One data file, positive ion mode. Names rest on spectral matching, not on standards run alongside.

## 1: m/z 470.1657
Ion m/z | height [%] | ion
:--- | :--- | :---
97.0282 | 2 | 
111.0437 | 16 | C6H7O2+
123.0438 | 100 | C7H7O2+
135.0438 | 23 | C8H7O2+
137.0231 | 44 | C7H5O3+
138.0266 | 4 | 
139.0386 | 5 | C7H7O3+
151.0387 | 5 | C8H7O3+
153.0179 | 23 | C7H5O4+
153.0542 | 4 | 
163.0386 | 81 | C9H7O3+
243.0651 | 4 | C14H11O4+
244.0681 | 2 | 
245.0803 | 31 | C14H13O4+
255.0642 | 11 | C15H11O4+
273.0757 | 16 | C15H13O5+
291.0872 | 2 | 
What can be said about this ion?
C21H28NO11+; most likely C21H24O11 as [M+NH4]+. No structure assigned. Confidence 0.99. Eluted at 493 s.

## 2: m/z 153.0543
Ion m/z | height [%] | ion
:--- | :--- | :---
59.0491 | 3 | 
65.0386 | 35 | C5H5+ loss of C3H4O3
73.0647 | 49 | 
74.0680 | 4 | 
79.0174 | 3 | 
89.0596 | 29 | 
90.0627 | 2 | 
93.0333 | 55 | C6H5O+ loss of C2H4O2
93.0699 | 4 | 
94.0364 | 3 | 
95.0853 | 2 | 
97.0646 | 3 | 
107.0856 | 4 | 
109.1006 | 4 | 
110.0361 | 10 | C6H6O2+•
111.0439 | 48 | C6H7O2+ loss of C2H2O
111.9682 | 4 | 
112.0469 | 2 | 
117.0908 | 9 | 
124.0471 | 2 | 
125.0235 | 6 | 
125.0595 | 100 | C7H9O2+ loss of CO
126.0629 | 7 | 
135.1012 | 18 | 
135.1163 | 4 | 
136.1046 | 3 | 
143.0335 | 6 | 
153.0542 | 42 | C8H9O3+ precursor
Annotation?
Formula C8H8O3, ion [M+H]+. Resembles Vanillin (COc1cc(C=O)ccc1O) but not peak for peak; possibly an isomer. The spectrum does not separate it from 3-Methylsalicylic acid (Cc1cccc(C(=O)O)c1O). Belongs to Benzenoids > Phenols. Eluted at 491 s.

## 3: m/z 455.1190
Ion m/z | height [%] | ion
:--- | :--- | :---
81.0334 | 5 | C5H5O+
97.0284 | 5 | C5H5O2+
127.0387 | 7 | C6H7O3+
137.0236 | 2 | 
141.0544 | 78 | C7H9O3+
153.0180 | 100 | C7H5O4+
171.0285 | 10 | C7H7O5+
297.0606 | 7 | C13H13O8+
What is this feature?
C20H23O12+; most likely C20H22O12 as [M+H]+. No structure assigned. Class: Organooxygen compounds. Confidence 0.98. Eluted at 490 s.
Candidates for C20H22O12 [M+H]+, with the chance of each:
  COc1cc(O)cc(OC2OC(COC(=O)c3cc(O)c(O)c(O)c3)C(O)C(O)C2O)c1: 0.30
  COc1cc(OC2OC(COC(=O)c3cc(O)c(O)c(O)c3)C(O)C(O)C2O)ccc1O: 0.04
  not listed: 0.66

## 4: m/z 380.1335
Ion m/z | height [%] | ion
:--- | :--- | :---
123.0437 | 100 | C7H7O2+
139.0386 | 23 | C7H7O3+
147.0436 | 13 | C9H7O2+
153.0181 | 16 | C7H5O4+
155.0473 | 3 | 
163.0386 | 56 | C9H7O3+
165.0541 | 26 | C9H9O3+
177.0542 | 13 | C10H9O3+
181.0491 | 8 | C9H9O4+
189.0536 | 5 | C11H9O3+
193.0491 | 37 | C10H9O4+
195.0652 | 7 | C10H11O4+
205.0496 | 7 | C11H9O4+
207.0650 | 20 | C11H11O4+
211.0596 | 22 | C10H11O5+
223.0609 | 5 | C11H11O5+
262.2885 | 3 | 
323.9033 | 3 | 
327.0857 | 6 | C18H15O6+ loss of 2 H2O + NH3
345.0945 | 5 | 
What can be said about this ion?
C18H22NO8+; most likely C18H18O8 as [M+NH4]+. No structure assigned. Class: Flavonoids. Confidence 0.98. Eluted at 491 s.

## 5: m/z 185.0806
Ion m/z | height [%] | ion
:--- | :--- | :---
69.0446 | 5 | 
75.0259 | 5 | 
81.0698 | 2 | 
84.9595 | 23 | 
93.0696 | 3 | 
98.9612 | 5 | 
99.9690 | 14 | 
107.0854 | 7 | C8H11+ loss of CH2O4
113.9638 | 2 | 
114.9562 | 6 | 
115.9639 | 4 | 
117.9796 | 8 | 
121.1011 | 5 | 
125.0595 | 31 | C7H9O2+ loss of C2H4O2
125.9865 | 2 | 
143.0632 | 10 | 
149.1327 | 2 | 
153.0543 | 100 | C8H9O3+ loss of CH4O
154.0623 | 23 | C8H10O3+•
167.0989 | 13 | 
170.0570 | 25 | C8H10O4+•
185.0805 | 34 | C9H13O4+ precursor
Annotation?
C9H13O4+; most likely C9H12O4 as [M+H]+. No structure assigned. Confidence 0.99. Eluted at 494 s.

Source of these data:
Organisms in the study include: Aspergillaceae sp., Meruliaceae sp.
MS platform: Q Exactive Plus
Extract: 50/50 methanol/water
Material: unwetted wood shavings
Project: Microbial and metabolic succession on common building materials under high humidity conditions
Keywords: metabolomics, built environment, wood
Accession: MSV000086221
